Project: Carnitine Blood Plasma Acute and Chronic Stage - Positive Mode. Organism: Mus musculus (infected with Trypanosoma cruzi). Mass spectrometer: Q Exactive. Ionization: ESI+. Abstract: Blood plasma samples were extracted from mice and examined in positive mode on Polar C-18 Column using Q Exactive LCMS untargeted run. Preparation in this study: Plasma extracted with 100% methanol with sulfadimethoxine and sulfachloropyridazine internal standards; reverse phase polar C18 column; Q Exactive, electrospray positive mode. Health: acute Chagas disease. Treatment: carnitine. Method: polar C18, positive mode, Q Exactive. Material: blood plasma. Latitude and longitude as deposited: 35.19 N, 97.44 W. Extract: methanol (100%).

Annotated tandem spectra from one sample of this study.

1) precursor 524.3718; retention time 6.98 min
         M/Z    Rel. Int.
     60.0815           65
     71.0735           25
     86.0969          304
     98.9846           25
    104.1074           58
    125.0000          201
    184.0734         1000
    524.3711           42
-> [M+H]+ of LPC 18:0, C26H54NO7P (rule-based lipid annotation). Branching and the place of the chain on the backbone are not determined.
Peak formulas, by exact mass: 60.0815 C3H10N+; 86.0969 C5H12N+; 104.1074 C5H14NO+; 125.0000 C2H6O4P+; 184.0734 C5H15NO4P+; 524.3711 precursor

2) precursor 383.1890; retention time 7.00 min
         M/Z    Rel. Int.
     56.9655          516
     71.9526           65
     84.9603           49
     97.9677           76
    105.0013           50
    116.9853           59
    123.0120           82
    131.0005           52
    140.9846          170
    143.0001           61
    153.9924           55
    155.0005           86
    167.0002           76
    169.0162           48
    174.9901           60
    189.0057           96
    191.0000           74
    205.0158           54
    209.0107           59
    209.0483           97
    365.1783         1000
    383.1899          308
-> Unknown.

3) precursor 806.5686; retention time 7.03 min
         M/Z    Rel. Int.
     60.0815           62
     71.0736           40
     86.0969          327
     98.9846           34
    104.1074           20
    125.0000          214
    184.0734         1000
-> Fragments are those of a phosphatidylcholine. Mass fits PC 38:6, C46H80NO8P, as [M+H]+. Only the total of carbons and double bonds is known.
Peak formulas, by exact mass: 60.0815 C3H10N+; 86.0969 C5H12N+; 125.0000 C2H6O4P+; 184.0734 C5H15NO4P+
